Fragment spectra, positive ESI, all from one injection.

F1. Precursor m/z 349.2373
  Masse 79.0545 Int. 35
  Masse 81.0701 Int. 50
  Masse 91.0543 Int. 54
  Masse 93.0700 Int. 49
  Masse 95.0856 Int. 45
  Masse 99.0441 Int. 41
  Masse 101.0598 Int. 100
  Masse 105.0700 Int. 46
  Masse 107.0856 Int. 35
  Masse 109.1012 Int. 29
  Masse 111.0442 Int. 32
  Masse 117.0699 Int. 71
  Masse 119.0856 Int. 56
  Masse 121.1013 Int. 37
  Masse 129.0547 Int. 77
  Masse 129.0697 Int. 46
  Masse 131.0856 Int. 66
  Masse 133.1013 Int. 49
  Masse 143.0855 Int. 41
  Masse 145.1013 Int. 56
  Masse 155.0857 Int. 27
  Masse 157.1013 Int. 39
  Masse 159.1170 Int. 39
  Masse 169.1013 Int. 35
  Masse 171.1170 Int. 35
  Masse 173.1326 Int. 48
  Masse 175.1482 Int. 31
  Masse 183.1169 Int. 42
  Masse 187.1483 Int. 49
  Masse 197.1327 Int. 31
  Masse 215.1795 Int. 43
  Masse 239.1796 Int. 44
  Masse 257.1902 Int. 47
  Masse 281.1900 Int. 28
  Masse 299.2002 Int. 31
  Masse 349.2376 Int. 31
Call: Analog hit: FA 20:4;O | [M+H-H2O]+ | delta +46.0055 | +CH2O2. Ion formula C21H33O4+. The link is tentative. Retention time: 9.6 min.
Annotated peaks: 349.2376: precursor; 257.1902: C18H25O+ (C3H8O3 lost); 187.1483: C14H19+; 183.1169: C14H15+; 175.1482: C13H19+; 173.1326: C13H17+; 171.1170: C13H15+; 169.1013: C13H13+; 159.1170: C12H15+; 157.1013: C12H13+; 145.1013: C11H13+; 143.0855: C11H11+; 131.0856: C10H11+; 129.0697: C10H9+; 121.1013: C9H13+; 119.0856: C9H11+; 117.0699: C9H9+; 109.1012: C8H13+; 107.0856: C8H11+; 105.0700: C8H9+; 101.0598: C5H9O2+; 95.0856: C7H11+; 93.0700: C7H9+; 91.0543: C7H7+; 81.0701: C6H9+; 79.0545: C6H7+

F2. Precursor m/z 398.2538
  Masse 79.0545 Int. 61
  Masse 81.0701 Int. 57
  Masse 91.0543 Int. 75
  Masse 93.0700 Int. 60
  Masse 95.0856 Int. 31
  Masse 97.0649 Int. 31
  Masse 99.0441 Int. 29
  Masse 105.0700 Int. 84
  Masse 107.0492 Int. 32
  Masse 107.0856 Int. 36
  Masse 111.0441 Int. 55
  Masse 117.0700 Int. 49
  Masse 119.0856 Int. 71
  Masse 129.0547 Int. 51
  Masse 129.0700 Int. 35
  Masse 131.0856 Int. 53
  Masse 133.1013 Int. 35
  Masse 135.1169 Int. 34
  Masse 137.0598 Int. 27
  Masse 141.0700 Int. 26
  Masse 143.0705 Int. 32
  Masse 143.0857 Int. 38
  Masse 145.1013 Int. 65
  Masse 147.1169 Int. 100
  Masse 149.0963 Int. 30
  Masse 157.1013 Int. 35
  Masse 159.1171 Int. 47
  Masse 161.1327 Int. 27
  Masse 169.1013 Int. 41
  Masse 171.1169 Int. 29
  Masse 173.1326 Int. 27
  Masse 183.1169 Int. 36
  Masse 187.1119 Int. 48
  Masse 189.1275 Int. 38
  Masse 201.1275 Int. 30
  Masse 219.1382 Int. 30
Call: Level 3: related to the [M+NH4]+ ion of 7-hydroxy-1,4a-dimethyl-9-oxo-7-propan-2-yl-2,3,4,4b,5,6,10,10a-octahydrophenanthrene-1-carboxylic acid, CC(C)C1(O)C=C2C(=O)CC3C(C)(C(=O)O)CCCC3(C)C2CC1, with +CH2O2 (+46.0055 Da). Ion C21H36NO6+, neutral C21H32O6. The scaffold is a hypothesis. Retention time: 9.6 min.
Annotated peaks: 219.1382: C14H19O2+; 183.1169: C14H15+; 173.1326: C13H17+; 171.1169: C13H15+; 169.1013: C13H13+; 159.1171: C12H15+; 157.1013: C12H13+; 149.0963: C10H13O+; 147.1169: C11H15+; 145.1013: C11H13+; 143.0857: C11H11+; 143.0705: C7H11O3+; 137.0598: C8H9O2+; 131.0856: C10H11+; 129.0700: C10H9+; 119.0856: C9H11+; 117.0700: C9H9+; 111.0441: C6H7O2+; 107.0856: C8H11+; 105.0700: C8H9+; 97.0649: C6H9O+; 95.0856: C7H11+; 93.0700: C7H9+; 91.0543: C7H7+; 81.0701: C6H9+; 79.0545: C6H7+

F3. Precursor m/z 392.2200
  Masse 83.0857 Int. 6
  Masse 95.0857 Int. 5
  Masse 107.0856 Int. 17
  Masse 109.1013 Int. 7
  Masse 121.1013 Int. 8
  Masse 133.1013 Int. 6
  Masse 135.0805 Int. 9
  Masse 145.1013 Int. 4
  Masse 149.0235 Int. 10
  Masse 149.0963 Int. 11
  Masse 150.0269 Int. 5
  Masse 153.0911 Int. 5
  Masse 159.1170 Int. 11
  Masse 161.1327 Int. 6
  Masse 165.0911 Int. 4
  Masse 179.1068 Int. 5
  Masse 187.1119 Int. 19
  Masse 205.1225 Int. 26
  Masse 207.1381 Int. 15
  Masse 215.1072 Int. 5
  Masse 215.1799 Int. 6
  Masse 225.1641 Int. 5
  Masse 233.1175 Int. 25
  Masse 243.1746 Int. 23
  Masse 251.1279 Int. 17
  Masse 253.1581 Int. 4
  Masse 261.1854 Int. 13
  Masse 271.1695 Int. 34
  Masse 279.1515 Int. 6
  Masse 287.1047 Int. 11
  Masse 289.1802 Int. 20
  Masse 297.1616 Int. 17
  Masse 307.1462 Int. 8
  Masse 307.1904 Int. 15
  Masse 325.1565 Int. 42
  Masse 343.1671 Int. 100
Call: Composition C19H35ClNO5+; not identified further. Confidence 0.91. Retention time: 9.7 min.
Annotated peaks: 343.1671: C18H28ClO4+ (CH7NO lost); 325.1565: C18H26ClO3+ (CH9NO2 lost); 307.1462: C18H24ClO2+ (CH11NO3 lost); 297.1616: C17H26ClO2+ (C2H9NO3 lost); 279.1515: C17H24ClO+; 261.1854: C17H25O2+; 243.1746: C17H23O+; 225.1641: C17H21+; 215.1799: C16H23+; 215.1072: C14H15O2+; 207.1381: C13H19O2+; 205.1225: C13H17O2+; 187.1119: C13H15O+; 179.1068: C11H15O2+; 165.0911: C10H13O2+; 161.1327: C12H17+; 159.1170: C12H15+; 153.0911: C9H13O2+; 149.0963: C10H13O+; 149.0235: C8H5O3+; 145.1013: C11H13+; 135.0805: C9H11O+; 121.1013: C9H13+; 109.1013: C8H13+; 107.0856: C8H11+; 95.0857: C7H11+; 83.0857: C6H11+

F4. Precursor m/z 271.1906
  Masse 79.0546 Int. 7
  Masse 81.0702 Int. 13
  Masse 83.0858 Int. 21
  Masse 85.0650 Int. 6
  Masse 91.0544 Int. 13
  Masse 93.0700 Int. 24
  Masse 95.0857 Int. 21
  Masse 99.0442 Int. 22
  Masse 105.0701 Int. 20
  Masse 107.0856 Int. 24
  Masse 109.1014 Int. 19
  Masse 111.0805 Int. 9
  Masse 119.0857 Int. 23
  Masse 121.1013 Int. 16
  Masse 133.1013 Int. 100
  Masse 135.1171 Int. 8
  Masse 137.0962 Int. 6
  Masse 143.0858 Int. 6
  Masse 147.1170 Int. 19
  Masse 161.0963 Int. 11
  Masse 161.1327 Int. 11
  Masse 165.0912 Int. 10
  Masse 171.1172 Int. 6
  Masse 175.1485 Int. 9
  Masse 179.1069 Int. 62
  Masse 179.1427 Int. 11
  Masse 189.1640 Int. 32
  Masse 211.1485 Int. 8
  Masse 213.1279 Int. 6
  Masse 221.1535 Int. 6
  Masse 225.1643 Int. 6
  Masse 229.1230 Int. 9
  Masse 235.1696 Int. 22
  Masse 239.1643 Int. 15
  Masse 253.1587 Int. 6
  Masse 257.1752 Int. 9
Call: C15H27O4+; most likely C15H26O4 as [M+H]+. No structure assigned. Confidence 0.95. Retention time: 9.9 min.
Annotated peaks: 257.1752: C14H25O4+ (CH2 lost); 239.1643: C14H23O3+ (CH4O lost); 235.1696: C15H23O2+ (2 H2O lost); 221.1535: C14H21O2+ (CH6O2 lost); 189.1640: C14H21+ (CH6O4 lost); 179.1427: C12H19O+ (C3H8O3 lost); 175.1485: C13H19+ (C2H8O4 lost); 171.1172: C13H15+; 161.1327: C12H17+; 147.1170: C11H15+; 143.0858: C11H11+; 137.0962: C9H13O+; 135.1171: C10H15+; 121.1013: C9H13+; 119.0857: C9H11+; 111.0805: C7H11O+; 109.1014: C8H13+; 107.0856: C8H11+; 105.0701: C8H9+; 99.0442: C5H7O2+; 95.0857: C7H11+; 93.0700: C7H9+; 91.0544: C7H7+; 85.0650: C5H9O+; 83.0858: C6H11+; 81.0702: C6H9+; 79.0546: C6H7+

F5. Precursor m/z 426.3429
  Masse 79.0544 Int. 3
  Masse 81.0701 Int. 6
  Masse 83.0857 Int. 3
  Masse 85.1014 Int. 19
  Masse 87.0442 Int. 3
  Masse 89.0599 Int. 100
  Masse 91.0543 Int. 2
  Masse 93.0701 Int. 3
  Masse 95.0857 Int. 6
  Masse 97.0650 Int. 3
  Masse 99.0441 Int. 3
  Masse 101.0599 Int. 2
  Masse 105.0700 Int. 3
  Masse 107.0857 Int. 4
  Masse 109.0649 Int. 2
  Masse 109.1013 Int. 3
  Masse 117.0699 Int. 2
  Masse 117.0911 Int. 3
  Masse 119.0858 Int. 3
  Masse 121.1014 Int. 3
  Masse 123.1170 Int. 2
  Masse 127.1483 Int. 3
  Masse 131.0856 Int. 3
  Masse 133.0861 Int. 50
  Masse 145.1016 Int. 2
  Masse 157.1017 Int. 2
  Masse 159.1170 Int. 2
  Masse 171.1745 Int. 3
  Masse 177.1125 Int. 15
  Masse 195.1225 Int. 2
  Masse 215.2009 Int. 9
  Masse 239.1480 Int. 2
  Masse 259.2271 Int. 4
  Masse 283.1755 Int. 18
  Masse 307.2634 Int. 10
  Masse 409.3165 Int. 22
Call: C21H48NO7+; most likely C21H44O7 as [M+NH4]+. No structure assigned. Class: Organooxygen compounds. Confidence 0.98. Retention time: 9.9 min.
Possible structures for C21H44O7 [M+NH4]+ (probability): CCCCCCCCCOCCOCCOCCOCCOCCOCCO: 0.49; none of these: 0.51
Annotated peaks: 409.3165: C21H45O7+ (NH3 lost); 307.2634: C20H35O2+; 283.1755: C12H27O7+; 215.2009: C13H27O2+; 177.1125: C8H17O4+; 95.0857: C7H11+; 89.0599: C4H9O2+; 85.1014: C6H13+; 81.0701: C6H9+

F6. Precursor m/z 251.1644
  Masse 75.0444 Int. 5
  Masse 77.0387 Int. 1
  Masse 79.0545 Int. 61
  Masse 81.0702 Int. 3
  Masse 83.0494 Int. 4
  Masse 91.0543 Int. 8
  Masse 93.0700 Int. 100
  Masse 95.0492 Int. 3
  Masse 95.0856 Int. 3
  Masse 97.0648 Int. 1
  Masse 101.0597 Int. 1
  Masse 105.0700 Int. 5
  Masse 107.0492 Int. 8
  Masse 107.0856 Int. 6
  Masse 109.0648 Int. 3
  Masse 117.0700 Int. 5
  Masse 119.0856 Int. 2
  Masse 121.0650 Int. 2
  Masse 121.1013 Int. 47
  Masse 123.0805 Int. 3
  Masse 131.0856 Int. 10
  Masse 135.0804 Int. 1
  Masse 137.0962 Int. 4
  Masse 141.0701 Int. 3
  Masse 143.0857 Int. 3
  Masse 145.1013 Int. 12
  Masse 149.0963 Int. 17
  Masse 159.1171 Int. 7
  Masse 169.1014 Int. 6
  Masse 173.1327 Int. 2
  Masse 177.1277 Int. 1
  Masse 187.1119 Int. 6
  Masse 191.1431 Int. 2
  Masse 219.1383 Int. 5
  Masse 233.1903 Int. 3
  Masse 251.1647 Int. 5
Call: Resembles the [M+H-H2O]+ spectrum of Methyl dihydrojasmonate, cis-(+)- (CCCCCC1C(=O)CCC1CC(=O)OC, m/z 209.1536); the precursor differs by +C2H2O. That gives C15H23O3+. Treat the relationship as a lead only. Retention time: 9.9 min.
Annotated peaks: 251.1647: precursor; 219.1383: C14H19O2+ (CH4O lost); 191.1431: C13H19O+ (C2H4O2 lost); 177.1277: C12H17O+ (C3H6O2 lost); 159.1171: C12H15+ (C3H8O3 lost); 149.0963: C10H13O+; 137.0962: C9H13O+; 135.0804: C9H11O+; 131.0856: C10H11+; 123.0805: C8H11O+; 121.1013: C9H13+; 121.0650: C8H9O+; 119.0856: C9H11+; 117.0700: C9H9+; 109.0648: C7H9O+; 107.0856: C8H11+; 107.0492: C7H7O+; 105.0700: C8H9+; 97.0648: C6H9O+; 95.0856: C7H11+; 95.0492: C6H7O+; 93.0700: C7H9+; 91.0543: C7H7+; 81.0702: C6H9+; 79.0545: C6H7+; 77.0387: C6H5+; 75.0444: C3H7O2+

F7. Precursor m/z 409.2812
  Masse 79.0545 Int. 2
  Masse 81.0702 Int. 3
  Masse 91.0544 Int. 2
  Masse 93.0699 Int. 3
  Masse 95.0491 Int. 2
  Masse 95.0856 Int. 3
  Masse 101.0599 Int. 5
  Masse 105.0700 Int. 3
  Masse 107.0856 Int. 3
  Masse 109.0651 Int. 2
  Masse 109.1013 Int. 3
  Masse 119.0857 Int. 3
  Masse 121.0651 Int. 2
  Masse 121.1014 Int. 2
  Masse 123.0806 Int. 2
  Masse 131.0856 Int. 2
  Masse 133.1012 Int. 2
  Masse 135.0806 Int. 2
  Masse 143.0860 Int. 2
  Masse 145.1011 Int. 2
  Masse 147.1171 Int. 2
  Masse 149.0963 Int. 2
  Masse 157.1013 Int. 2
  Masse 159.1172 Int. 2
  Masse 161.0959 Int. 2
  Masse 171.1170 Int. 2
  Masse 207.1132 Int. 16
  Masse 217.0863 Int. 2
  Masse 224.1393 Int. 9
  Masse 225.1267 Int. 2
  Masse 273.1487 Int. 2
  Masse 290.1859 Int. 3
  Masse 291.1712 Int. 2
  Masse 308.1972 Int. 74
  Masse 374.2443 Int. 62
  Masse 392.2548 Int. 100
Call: Ion formula probably C21H37N4O4+. Confidence 0.89. Retention time: 9.9 min.
Annotated peaks: 392.2548: C21H34N3O4+ (NH3 lost); 374.2443: C21H32N3O3+ (H2O + NH3 lost); 308.1972: C16H26N3O3+; 224.1393: C11H18N3O2+; 207.1132: C11H15N2O2+; 101.0599: C5H9O2+

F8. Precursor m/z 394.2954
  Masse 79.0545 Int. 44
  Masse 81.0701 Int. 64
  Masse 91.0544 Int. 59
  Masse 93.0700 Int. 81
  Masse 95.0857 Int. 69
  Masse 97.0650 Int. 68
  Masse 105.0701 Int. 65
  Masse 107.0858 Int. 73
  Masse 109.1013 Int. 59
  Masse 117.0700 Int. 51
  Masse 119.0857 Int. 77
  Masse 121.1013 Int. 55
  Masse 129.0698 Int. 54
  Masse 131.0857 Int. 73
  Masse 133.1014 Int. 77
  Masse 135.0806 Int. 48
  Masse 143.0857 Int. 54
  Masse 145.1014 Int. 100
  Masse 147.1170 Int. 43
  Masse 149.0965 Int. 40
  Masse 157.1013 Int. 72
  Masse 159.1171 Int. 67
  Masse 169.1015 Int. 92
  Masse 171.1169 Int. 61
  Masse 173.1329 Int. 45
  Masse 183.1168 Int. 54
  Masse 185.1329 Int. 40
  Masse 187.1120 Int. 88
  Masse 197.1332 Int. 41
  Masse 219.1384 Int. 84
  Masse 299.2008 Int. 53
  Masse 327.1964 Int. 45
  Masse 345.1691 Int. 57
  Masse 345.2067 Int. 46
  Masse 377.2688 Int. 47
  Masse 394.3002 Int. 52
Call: Unknown. Retention time: 10.0 min.

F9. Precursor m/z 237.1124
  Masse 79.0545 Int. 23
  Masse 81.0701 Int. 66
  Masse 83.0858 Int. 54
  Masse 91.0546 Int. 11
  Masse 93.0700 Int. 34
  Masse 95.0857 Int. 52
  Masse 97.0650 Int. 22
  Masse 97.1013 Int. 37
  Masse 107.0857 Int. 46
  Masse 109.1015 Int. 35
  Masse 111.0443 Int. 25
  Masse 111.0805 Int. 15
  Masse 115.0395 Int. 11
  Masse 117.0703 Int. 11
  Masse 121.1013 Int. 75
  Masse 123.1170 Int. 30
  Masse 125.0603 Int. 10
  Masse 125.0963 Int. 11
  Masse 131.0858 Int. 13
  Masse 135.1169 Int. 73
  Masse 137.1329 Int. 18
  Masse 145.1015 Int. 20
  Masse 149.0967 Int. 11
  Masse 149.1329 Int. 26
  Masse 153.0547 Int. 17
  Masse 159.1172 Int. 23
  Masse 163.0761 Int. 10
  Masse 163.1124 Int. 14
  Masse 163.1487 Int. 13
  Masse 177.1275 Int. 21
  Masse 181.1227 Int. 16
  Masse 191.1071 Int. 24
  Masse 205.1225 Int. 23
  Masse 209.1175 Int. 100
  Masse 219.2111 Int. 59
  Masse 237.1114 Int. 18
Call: Composition C13H17O4+; not identified further. Confidence 0.99. Retention time: 10.0 min.
Annotated peaks: 237.1114: precursor; 209.1175: C12H17O3+ (CO lost); 191.1071: C12H15O2+ (CH2O2 lost); 181.1227: C11H17O2+ (C2O2 lost); 163.1124: C11H15O+ (C2H2O3 lost); 163.0761: C10H11O2+ (C3H6O2 lost); 159.1172: C12H15+ (CH2O4 lost); 153.0547: C8H9O3+ (C5H8O lost); 149.1329: C11H17+ (C2O4 lost); 149.0967: C10H13O+ (C3H4O3 lost); 145.1015: C11H13+ (C2H4O4 lost); 137.1329: C10H17+ (C3O4 lost); 135.1169: C10H15+; 131.0858: C10H11+; 125.0963: C8H13O+; 125.0603: C7H9O2+; 123.1170: C9H15+; 121.1013: C9H13+; 117.0703: C9H9+; 115.0395: C5H7O3+; 111.0805: C7H11O+; 111.0443: C6H7O2+; 109.1015: C8H13+; 107.0857: C8H11+; 97.1013: C7H13+; 97.0650: C6H9O+; 95.0857: C7H11+; 93.0700: C7H9+; 91.0546: C7H7+; 83.0858: C6H11+; 81.0701: C6H9+; 79.0545: C6H7+

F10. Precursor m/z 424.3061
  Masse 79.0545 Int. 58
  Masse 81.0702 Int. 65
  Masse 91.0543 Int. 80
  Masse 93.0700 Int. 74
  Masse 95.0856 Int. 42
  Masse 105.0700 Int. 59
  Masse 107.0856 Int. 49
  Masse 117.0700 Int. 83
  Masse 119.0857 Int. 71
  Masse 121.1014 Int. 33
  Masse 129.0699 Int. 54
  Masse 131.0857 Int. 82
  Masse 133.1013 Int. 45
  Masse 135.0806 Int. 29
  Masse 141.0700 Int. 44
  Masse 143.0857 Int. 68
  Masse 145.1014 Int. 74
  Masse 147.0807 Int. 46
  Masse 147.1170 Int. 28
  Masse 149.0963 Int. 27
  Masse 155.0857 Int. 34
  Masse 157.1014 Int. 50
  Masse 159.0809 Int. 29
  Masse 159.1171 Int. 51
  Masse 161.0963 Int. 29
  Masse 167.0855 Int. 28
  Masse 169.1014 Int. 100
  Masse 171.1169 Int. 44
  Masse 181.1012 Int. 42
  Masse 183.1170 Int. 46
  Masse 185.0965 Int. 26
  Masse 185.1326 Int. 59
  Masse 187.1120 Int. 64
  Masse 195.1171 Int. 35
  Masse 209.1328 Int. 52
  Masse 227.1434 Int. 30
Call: C24H42NO5+; most likely C24H38O5 as [M+NH4]+. No structure assigned. Confidence 0.95. Retention time: 10.0 min.
Annotated peaks: 227.1434: C16H19O+; 209.1328: C16H17+; 195.1171: C15H15+; 187.1120: C13H15O+; 185.1326: C14H17+; 185.0965: C13H13O+; 183.1170: C14H15+; 181.1012: C14H13+; 171.1169: C13H15+; 169.1014: C13H13+; 167.0855: C13H11+; 161.0963: C11H13O+; 159.1171: C12H15+; 159.0809: C11H11O+; 157.1014: C12H13+; 155.0857: C12H11+; 149.0963: C10H13O+; 147.1170: C11H15+; 147.0807: C10H11O+; 145.1014: C11H13+; 143.0857: C11H11+; 141.0700: C11H9+; 135.0806: C9H11O+; 131.0857: C10H11+; 129.0699: C10H9+; 121.1014: C9H13+; 119.0857: C9H11+; 117.0700: C9H9+; 107.0856: C8H11+; 105.0700: C8H9+; 95.0856: C7H11+; 93.0700: C7H9+; 91.0543: C7H7+; 81.0702: C6H9+; 79.0545: C6H7+

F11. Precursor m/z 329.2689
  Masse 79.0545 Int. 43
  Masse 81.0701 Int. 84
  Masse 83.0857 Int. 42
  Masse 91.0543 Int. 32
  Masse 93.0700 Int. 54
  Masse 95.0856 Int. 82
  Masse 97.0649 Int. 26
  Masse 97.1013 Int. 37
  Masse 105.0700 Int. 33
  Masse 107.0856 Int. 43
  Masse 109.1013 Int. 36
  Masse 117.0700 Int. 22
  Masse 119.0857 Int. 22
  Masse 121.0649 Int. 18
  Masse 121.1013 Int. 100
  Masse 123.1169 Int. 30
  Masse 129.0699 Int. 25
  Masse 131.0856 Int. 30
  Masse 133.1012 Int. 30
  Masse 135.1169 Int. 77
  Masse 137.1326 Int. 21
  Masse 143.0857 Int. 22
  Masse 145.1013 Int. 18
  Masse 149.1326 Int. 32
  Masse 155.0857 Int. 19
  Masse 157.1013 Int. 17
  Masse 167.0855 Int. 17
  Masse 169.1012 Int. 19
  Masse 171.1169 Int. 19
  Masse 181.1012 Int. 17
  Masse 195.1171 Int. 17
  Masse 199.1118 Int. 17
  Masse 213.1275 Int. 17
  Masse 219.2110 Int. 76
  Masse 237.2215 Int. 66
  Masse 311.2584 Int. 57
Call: Composition C19H37O4+; not identified further. Class: Glycerolipids. Confidence 1.00. Retention time: 10.1 min.
Annotated peaks: 311.2584: C19H35O3+ (H2O lost); 237.2215: C16H29O+ (C3H8O3 lost); 219.2110: C16H27+; 171.1169: C13H15+; 157.1013: C12H13+; 149.1326: C11H17+; 145.1013: C11H13+; 143.0857: C11H11+; 137.1326: C10H17+; 135.1169: C10H15+; 131.0856: C10H11+; 129.0699: C10H9+; 123.1169: C9H15+; 121.1013: C9H13+; 121.0649: C8H9O+; 119.0857: C9H11+; 117.0700: C9H9+; 109.1013: C8H13+; 107.0856: C8H11+; 105.0700: C8H9+; 97.1013: C7H13+; 97.0649: C6H9O+; 95.0856: C7H11+; 93.0700: C7H9+; 91.0543: C7H7+; 83.0857: C6H11+; 81.0701: C6H9+; 79.0545: C6H7+

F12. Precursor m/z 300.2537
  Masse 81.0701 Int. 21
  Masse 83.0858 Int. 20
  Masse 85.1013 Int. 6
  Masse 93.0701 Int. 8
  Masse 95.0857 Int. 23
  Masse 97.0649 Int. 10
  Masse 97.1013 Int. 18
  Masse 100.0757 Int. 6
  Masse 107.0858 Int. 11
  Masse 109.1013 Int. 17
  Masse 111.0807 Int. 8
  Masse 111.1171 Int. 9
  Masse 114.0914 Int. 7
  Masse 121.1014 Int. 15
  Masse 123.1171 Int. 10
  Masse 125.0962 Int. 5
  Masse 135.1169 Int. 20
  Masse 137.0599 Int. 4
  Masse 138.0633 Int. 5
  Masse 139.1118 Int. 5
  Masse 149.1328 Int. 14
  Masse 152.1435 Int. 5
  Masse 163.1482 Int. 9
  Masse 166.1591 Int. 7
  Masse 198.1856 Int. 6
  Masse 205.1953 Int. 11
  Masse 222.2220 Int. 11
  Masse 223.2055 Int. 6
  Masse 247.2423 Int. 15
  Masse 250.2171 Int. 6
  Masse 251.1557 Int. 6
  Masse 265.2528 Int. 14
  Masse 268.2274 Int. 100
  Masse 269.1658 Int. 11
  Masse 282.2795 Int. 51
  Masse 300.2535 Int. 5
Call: Composition C17H34NO3+; not identified further. Confidence 1.00. Retention time: 10.1 min.
Annotated peaks: 300.2535: precursor; 268.2274: C16H30NO2+ (CH4O lost); 250.2171: C16H28NO+ (CH6O2 lost); 223.2055: C15H27O+ (C2H7NO2 lost); 222.2220: C15H28N+ (C2H6O3 lost); 205.1953: C15H25+ (C2H9NO3 lost); 198.1856: C12H24NO+; 166.1591: C11H20N+; 163.1482: C12H19+; 152.1435: C10H18N+; 149.1328: C11H17+; 139.1118: C9H15O+; 137.0599: C8H9O2+; 135.1169: C10H15+; 125.0962: C8H13O+; 123.1171: C9H15+; 121.1014: C9H13+; 114.0914: C6H12NO+; 111.1171: C8H15+; 111.0807: C7H11O+; 109.1013: C8H13+; 107.0858: C8H11+; 100.0757: C5H10NO+; 97.1013: C7H13+; 97.0649: C6H9O+; 95.0857: C7H11+; 93.0701: C7H9+; 85.1013: C6H13+; 83.0858: C6H11+; 81.0701: C6H9+

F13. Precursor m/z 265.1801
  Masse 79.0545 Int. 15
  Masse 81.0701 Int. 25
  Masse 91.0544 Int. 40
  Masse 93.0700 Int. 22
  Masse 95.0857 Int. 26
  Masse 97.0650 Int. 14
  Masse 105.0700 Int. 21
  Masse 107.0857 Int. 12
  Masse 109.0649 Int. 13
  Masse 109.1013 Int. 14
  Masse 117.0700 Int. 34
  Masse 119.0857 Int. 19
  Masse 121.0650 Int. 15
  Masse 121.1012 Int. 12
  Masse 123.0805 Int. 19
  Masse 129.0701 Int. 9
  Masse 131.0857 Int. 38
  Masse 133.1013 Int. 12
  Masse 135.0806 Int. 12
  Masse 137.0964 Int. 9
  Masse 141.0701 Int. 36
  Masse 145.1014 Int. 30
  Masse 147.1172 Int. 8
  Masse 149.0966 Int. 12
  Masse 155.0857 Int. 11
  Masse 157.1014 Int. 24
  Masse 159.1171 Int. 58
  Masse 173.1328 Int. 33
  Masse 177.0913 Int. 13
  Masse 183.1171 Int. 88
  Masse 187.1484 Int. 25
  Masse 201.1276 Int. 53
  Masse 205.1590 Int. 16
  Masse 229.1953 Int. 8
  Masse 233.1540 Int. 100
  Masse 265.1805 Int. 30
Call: Level 3: related to the [M+H-2H2O]+ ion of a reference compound, COC(=O)C1=CC(O)C23OC1CC2(C)CCC(C(C)C)O3, with +H4 (+4.0313 Da). That gives C16H25O3+. The formula is firmer than the structure. Retention time: 10.2 min.
Annotated peaks: 265.1805: precursor; 233.1540: C15H21O2+ (CH4O lost); 205.1590: C14H21O+ (C2H4O2 lost); 201.1276: C14H17O+ (C2H8O2 lost); 187.1484: C14H19+ (C2H6O3 lost); 183.1171: C14H15+ (C2H10O3 lost); 177.0913: C11H13O2+ (C5H12O lost); 173.1328: C13H17+ (C3H8O3 lost); 159.1171: C12H15+; 149.0966: C10H13O+; 147.1172: C11H15+; 145.1014: C11H13+; 137.0964: C9H13O+; 131.0857: C10H11+; 123.0805: C8H11O+; 121.1012: C9H13+; 121.0650: C8H9O+; 119.0857: C9H11+; 117.0700: C9H9+; 109.1013: C8H13+; 109.0649: C7H9O+; 107.0857: C8H11+; 105.0700: C8H9+; 95.0857: C7H11+; 93.0700: C7H9+; 91.0544: C7H7+; 81.0701: C6H9+; 79.0545: C6H7+

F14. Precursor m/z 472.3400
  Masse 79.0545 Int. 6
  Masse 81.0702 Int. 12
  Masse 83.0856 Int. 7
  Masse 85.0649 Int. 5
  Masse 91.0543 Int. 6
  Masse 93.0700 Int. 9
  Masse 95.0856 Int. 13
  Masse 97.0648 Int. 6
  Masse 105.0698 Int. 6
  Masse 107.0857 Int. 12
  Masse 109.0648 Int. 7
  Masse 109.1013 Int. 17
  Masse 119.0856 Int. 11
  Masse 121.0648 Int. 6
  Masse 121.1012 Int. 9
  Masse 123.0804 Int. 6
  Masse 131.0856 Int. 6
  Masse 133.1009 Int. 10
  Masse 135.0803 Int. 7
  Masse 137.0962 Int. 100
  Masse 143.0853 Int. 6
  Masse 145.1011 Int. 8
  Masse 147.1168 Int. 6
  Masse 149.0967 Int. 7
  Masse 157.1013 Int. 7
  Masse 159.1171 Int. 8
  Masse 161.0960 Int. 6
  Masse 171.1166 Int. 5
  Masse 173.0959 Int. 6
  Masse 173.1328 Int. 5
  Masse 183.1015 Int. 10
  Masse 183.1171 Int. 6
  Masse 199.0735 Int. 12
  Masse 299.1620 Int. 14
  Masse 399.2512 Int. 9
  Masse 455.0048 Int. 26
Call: Composition C27H47NNaO4+; not identified further. Another ion of the same compound would help confirm this. Confidence 0.90. Retention time: 10.3 min.
Annotated peaks: 399.2512: C23H36NaO4+ (C4H11N lost); 299.1620: C17H24NaO3+; 199.0735: C11H12NaO2+; 183.1171: C14H15+; 183.1015: C10H15O3+; 173.1328: C13H17+; 173.0959: C12H13O+; 171.1166: C13H15+; 161.0960: C11H13O+; 159.1171: C12H15+; 157.1013: C12H13+; 149.0967: C10H13O+; 147.1168: C11H15+; 145.1011: C11H13+; 143.0853: C11H11+; 137.0962: C9H13O+; 135.0803: C9H11O+; 131.0856: C10H11+; 123.0804: C8H11O+; 121.1012: C9H13+; 121.0648: C8H9O+; 119.0856: C9H11+; 109.1013: C8H13+; 109.0648: C7H9O+; 107.0857: C8H11+; 105.0698: C8H9+; 97.0648: C6H9O+; 95.0856: C7H11+; 93.0700: C7H9+; 91.0543: C7H7+; 85.0649: C5H9O+; 83.0856: C6H11+; 81.0702: C6H9+; 79.0545: C6H7+

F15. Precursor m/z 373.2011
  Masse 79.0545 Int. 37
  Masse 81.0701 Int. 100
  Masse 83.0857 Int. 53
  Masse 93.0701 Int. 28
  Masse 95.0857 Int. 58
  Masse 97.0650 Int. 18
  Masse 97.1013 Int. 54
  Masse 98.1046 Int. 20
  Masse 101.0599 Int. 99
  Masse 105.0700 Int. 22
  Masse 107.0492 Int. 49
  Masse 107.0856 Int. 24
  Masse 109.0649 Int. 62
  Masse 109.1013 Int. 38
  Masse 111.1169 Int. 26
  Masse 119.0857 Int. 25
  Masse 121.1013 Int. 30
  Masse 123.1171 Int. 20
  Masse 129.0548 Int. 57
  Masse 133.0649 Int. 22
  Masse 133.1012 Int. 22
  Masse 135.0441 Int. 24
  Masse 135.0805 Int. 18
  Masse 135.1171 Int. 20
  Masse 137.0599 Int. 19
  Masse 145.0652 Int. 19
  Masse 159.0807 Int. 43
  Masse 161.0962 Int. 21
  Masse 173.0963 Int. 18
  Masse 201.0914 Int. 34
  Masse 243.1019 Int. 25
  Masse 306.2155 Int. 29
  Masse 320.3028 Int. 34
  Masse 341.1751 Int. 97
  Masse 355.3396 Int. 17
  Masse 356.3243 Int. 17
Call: Composition C22H29O5+; not identified further. Confidence 0.99. Retention time: 10.3 min.
Annotated peaks: 341.1751: C21H25O4+ (CH4O lost); 243.1019: C15H15O3+; 201.0914: C13H13O2+; 173.0963: C12H13O+; 161.0962: C11H13O+; 159.0807: C11H11O+; 145.0652: C10H9O+; 137.0599: C8H9O2+; 135.1171: C10H15+; 135.0805: C9H11O+; 135.0441: C8H7O2+; 133.0649: C9H9O+; 129.0548: C6H9O3+; 123.1171: C9H15+; 121.1013: C9H13+; 119.0857: C9H11+; 111.1169: C8H15+; 109.1013: C8H13+; 109.0649: C7H9O+; 107.0856: C8H11+; 107.0492: C7H7O+; 105.0700: C8H9+; 101.0599: C5H9O2+; 97.1013: C7H13+; 97.0650: C6H9O+; 95.0857: C7H11+; 93.0701: C7H9+; 83.0857: C6H11+; 81.0701: C6H9+; 79.0545: C6H7+

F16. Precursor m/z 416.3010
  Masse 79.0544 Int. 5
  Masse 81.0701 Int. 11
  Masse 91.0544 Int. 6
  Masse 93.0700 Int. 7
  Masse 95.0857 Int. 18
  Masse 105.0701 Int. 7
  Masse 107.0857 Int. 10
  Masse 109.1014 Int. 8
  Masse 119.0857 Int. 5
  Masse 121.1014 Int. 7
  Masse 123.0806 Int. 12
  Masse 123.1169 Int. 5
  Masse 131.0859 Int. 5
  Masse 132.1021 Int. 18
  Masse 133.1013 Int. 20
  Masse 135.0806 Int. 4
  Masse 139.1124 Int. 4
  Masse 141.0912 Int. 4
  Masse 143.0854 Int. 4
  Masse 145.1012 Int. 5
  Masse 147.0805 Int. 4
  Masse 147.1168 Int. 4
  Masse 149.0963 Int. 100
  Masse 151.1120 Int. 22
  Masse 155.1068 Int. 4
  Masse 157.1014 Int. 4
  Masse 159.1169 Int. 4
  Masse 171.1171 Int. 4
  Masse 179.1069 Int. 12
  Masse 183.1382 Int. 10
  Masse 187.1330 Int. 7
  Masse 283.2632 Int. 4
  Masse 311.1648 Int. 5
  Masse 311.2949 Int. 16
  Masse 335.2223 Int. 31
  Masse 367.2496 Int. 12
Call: C22H42NO6+; most likely C22H38O6 as [M+NH4]+. No structure assigned. Confidence 0.97. Retention time: 10.4 min.
Annotated peaks: 335.2223: C20H31O4+ (C2H11NO2 lost); 311.2949: C20H39O2+; 283.2632: C18H35O2+; 187.1330: C10H19O3+; 183.1382: C11H19O2+; 179.1069: C11H15O2+; 171.1171: C13H15+; 157.1014: C12H13+; 155.1068: C9H15O2+; 151.1120: C10H15O+; 149.0963: C10H13O+; 145.1012: C11H13+; 143.0854: C11H11+; 141.0912: C8H13O2+; 131.0859: C10H11+; 123.1169: C9H15+; 123.0806: C8H11O+; 121.1014: C9H13+; 119.0857: C9H11+; 109.1014: C8H13+; 107.0857: C8H11+; 105.0701: C8H9+; 95.0857: C7H11+; 93.0700: C7H9+; 91.0544: C7H7+; 81.0701: C6H9+; 79.0544: C6H7+

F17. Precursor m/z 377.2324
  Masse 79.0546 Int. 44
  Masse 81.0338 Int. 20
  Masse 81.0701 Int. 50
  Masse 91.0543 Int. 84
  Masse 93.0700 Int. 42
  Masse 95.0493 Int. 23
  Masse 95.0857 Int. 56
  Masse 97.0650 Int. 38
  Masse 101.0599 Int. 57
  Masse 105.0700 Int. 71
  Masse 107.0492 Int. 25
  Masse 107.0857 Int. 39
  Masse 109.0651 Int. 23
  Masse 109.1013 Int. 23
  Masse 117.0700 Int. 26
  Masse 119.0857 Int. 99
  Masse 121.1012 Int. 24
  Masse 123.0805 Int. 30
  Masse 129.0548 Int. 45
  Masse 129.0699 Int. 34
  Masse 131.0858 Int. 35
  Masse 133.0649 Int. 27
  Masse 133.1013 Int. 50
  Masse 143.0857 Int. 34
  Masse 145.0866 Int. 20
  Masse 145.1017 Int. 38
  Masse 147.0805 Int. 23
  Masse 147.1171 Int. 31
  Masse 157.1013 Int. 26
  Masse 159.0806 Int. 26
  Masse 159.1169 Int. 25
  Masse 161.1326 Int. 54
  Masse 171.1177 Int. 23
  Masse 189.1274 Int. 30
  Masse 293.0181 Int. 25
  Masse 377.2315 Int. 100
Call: C22H33O5+; most likely C22H32O5 as [M+H]+. No structure assigned. Confidence 0.83. Retention time: 10.4 min.
Annotated peaks: 377.2315: precursor; 189.1274: C13H17O+; 171.1177: C13H15+; 161.1326: C12H17+; 159.1169: C12H15+; 159.0806: C11H11O+; 157.1013: C12H13+; 147.1171: C11H15+; 147.0805: C10H11O+; 145.1017: C11H13+; 145.0866: C7H13O3+; 143.0857: C11H11+; 133.0649: C9H9O+; 131.0858: C10H11+; 129.0699: C10H9+; 129.0548: C6H9O3+; 123.0805: C8H11O+; 121.1012: C9H13+; 119.0857: C9H11+; 117.0700: C9H9+; 109.1013: C8H13+; 109.0651: C7H9O+; 107.0857: C8H11+; 107.0492: C7H7O+; 105.0700: C8H9+; 101.0599: C5H9O2+; 97.0650: C6H9O+; 95.0857: C7H11+; 95.0493: C6H7O+; 93.0700: C7H9+; 91.0543: C7H7+; 81.0701: C6H9+; 81.0338: C5H5O+; 79.0546: C6H7+

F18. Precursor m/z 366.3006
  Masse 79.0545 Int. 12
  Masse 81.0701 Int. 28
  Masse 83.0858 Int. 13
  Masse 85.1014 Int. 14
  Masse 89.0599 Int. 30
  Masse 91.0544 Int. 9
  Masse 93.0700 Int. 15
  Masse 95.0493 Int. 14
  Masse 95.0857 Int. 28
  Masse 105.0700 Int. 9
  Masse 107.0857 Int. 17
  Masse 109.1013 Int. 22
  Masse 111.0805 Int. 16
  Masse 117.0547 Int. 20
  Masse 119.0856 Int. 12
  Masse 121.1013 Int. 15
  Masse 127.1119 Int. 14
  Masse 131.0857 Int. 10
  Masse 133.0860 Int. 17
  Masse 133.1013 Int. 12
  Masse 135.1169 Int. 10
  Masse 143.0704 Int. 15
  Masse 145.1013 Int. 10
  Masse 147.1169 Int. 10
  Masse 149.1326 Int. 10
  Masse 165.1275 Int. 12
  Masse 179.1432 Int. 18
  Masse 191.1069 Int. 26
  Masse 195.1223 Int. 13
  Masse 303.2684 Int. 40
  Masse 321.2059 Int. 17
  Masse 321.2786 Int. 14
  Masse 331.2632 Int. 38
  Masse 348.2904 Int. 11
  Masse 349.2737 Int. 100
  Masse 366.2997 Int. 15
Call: Composition C22H40NO3+; not identified further. Confidence 1.00. Retention time: 10.4 min.
Annotated peaks: 366.2997: precursor; 349.2737: C22H37O3+ (NH3 lost); 348.2904: C22H38NO2+ (H2O lost); 331.2632: C22H35O2+ (H2O + NH3 lost); 321.2786: C21H37O2+ (CH3NO lost); 303.2684: C21H35O+ (CH5NO2 lost); 191.1069: C12H15O2+; 179.1432: C12H19O+; 165.1275: C11H17O+; 149.1326: C11H17+; 147.1169: C11H15+; 145.1013: C11H13+; 143.0704: C7H11O3+; 135.1169: C10H15+; 131.0857: C10H11+; 127.1119: C8H15O+; 121.1013: C9H13+; 119.0856: C9H11+; 117.0547: C5H9O3+; 111.0805: C7H11O+; 109.1013: C8H13+; 107.0857: C8H11+; 105.0700: C8H9+; 95.0857: C7H11+; 95.0493: C6H7O+; 93.0700: C7H9+; 91.0544: C7H7+; 85.1014: C6H13+; 83.0858: C6H11+; 81.0701: C6H9+; 79.0545: C6H7+

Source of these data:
Source given for the study: Ocean Environmental Samples
Mass spectrometer: Q Exactive
Method: Q Exactive
Dataset: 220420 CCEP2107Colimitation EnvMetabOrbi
Keywords: Ocean
